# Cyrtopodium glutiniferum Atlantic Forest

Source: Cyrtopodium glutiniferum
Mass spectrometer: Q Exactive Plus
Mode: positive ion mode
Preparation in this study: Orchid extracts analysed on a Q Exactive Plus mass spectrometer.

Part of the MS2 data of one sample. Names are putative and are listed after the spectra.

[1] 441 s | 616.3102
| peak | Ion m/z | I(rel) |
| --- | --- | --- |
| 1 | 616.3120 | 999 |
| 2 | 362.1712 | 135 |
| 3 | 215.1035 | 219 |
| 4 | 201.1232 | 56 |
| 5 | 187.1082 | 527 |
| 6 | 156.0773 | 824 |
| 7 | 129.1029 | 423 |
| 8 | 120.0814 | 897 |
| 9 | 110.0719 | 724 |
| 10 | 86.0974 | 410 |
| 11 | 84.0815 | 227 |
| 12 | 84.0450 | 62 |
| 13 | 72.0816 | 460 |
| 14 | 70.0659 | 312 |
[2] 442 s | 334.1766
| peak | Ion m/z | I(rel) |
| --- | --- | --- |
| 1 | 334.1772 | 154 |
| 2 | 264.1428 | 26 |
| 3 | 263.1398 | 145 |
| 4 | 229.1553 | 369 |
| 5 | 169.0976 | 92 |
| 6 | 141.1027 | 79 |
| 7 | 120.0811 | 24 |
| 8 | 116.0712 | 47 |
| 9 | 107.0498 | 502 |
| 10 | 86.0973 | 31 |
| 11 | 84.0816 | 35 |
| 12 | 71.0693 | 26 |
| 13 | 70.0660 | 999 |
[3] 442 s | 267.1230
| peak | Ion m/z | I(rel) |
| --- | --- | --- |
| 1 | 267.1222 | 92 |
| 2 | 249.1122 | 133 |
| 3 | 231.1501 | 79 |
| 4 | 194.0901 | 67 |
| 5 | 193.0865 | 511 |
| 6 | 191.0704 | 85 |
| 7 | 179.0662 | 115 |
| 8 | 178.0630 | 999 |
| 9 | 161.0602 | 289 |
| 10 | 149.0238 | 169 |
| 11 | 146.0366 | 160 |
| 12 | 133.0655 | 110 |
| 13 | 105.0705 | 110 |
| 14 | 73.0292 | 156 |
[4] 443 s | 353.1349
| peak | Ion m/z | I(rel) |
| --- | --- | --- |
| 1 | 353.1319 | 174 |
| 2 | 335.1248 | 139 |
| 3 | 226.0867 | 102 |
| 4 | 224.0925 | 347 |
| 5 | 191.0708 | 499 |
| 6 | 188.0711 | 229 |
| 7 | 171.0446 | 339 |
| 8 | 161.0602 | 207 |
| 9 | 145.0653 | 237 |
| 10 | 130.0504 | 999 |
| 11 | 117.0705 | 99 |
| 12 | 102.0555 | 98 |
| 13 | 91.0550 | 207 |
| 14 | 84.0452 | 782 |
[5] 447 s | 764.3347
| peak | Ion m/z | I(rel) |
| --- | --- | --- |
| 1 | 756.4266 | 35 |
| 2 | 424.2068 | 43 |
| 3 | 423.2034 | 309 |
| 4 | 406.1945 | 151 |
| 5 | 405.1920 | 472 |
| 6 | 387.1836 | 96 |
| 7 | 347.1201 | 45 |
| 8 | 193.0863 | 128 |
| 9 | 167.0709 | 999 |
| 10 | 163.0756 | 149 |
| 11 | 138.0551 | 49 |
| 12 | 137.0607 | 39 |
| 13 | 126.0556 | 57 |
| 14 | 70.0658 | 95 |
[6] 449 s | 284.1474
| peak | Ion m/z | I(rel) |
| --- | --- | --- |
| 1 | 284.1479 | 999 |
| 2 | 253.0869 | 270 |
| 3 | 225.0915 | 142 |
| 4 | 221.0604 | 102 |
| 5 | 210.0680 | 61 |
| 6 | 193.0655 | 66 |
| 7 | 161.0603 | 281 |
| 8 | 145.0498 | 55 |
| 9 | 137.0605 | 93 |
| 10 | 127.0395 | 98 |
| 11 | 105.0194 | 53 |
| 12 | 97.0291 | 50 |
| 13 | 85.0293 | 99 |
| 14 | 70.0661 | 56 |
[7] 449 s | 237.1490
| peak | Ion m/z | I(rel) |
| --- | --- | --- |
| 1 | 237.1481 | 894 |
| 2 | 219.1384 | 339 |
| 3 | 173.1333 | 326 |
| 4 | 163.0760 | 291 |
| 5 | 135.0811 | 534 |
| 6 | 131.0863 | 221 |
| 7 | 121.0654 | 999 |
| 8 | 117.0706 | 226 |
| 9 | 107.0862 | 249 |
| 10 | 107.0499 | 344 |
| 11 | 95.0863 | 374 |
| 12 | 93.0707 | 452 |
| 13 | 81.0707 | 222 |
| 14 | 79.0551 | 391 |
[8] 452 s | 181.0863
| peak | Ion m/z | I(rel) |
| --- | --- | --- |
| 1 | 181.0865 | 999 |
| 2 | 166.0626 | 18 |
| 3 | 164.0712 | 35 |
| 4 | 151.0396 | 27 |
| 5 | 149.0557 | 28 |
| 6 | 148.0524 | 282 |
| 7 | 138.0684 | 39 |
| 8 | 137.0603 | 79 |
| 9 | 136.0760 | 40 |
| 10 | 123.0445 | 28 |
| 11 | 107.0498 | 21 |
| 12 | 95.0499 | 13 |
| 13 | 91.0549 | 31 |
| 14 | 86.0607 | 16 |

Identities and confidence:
1 (616.3102): Ion C29H42N7O8+, likely [M+H]+ of C29H41N7O8; structure open.
Peaks:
70.0659 = C4H8N+
72.0816 = C4H10N+
84.0450 = C4H6NO+
84.0815 = C5H10N+
86.0974 = C5H12N+
110.0719 = C5H8N3+
120.0814 = C8H10N+
129.1029 = C6H13N2O+
156.0773 = C6H10N3O2+
187.1082 = C8H15N2O3+
215.1035 = C9H15N2O4+
616.3120 = C29H42N7O8+ precursor
2 (334.1766): Ion C17H24N3O4+, likely [M+H]+ of C17H23N3O4; structure open.
Peaks:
70.0660 = C4H8N+
107.0498 = C7H7O+
116.0712 = C5H10NO2+
141.1027 = C7H13N2O+
169.0976 = C8H13N2O2+
229.1553 = C11H21N2O3+
263.1398 = C14H19N2O3+ loss of C3H5NO
334.1772 = C17H24N3O4+ precursor
3 (267.1230): Ion formula C14H19O5+; adduct and structure open.
Peaks:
73.0292 = C3H5O2+
105.0705 = C8H9+
133.0655 = C9H9O+
146.0366 = C9H6O2+•
149.0238 = C8H5O3+
161.0602 = C10H9O2+
178.0630 = C10H10O3+•
191.0704 = C11H11O3+ loss of C3H8O2
193.0865 = C11H13O3+ loss of C3H6O2
267.1222 = C14H19O5+ precursor
4 (353.1349): Ion C16H21N2O7+, likely [M+H]+ of C16H20N2O7; structure open. Class: Carboxylic acids and derivatives.
Peaks:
84.0452 = C4H6NO+
91.0550 = C7H7+
102.0555 = C4H8NO2+
117.0705 = C9H9+
130.0504 = C5H8NO3+
145.0653 = C10H9O+
161.0602 = C10H9O2+
171.0446 = C11H7O2+
188.0711 = C11H10NO2+
191.0708 = C11H11O3+
224.0925 = C11H14NO4+
226.0867 = C14H12NO2+
335.1248 = C16H19N2O6+ loss of H2O
5 (764.3347): Ion C34H54NO18+, likely [M+NH4]+ of C34H50O18; structure open. Class: Lignan glycosides.
Peaks:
163.0756 = C10H11O2+
167.0709 = C9H11O3+
193.0863 = C11H13O3+
347.1201 = C11H23O12+
405.1920 = C22H29O7+
423.2034 = C22H31O8+
6 (284.1474): Ion formula C12H23NNaO5+; adduct and structure open. This ion alone may not settle the call.
Peaks:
70.0661 = C4H8N+
85.0293 = C4H5O2+
97.0291 = C5H5O2+
105.0194 = C3H5O4+
127.0395 = C6H7O3+
137.0605 = C8H9O2+
145.0498 = C6H9O4+
161.0603 = C10H9O2+
284.1479 = C12H23NNaO5+ precursor
7 (237.1490): Not annotated.
8 (181.0863): Ion formula C10H13O3+; adduct and structure open.
Structure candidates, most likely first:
3,4,5-Trimethoxybenzyl alcohol, COc1cc(CO)cc(OC)c1OC as [M+H-H2O]+ (30%)
2',6'-Dimethoxyacetophenone, COc1cccc(OC)c1C(C)=O as [M+H]+ (4%)
other (66%)
Peaks:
91.0549 = C7H7+ loss of C3H6O3
95.0499 = C6H7O+ loss of C4H6O2
107.0498 = C7H7O+ loss of C3H6O2
123.0445 = C7H7O2+ loss of C3H6O
137.0603 = C8H9O2+ loss of C2H4O
138.0684 = C8H10O2+•
148.0524 = C9H8O2+•
151.0396 = C8H7O3+ loss of C2H6
181.0865 = C10H13O3+ precursor
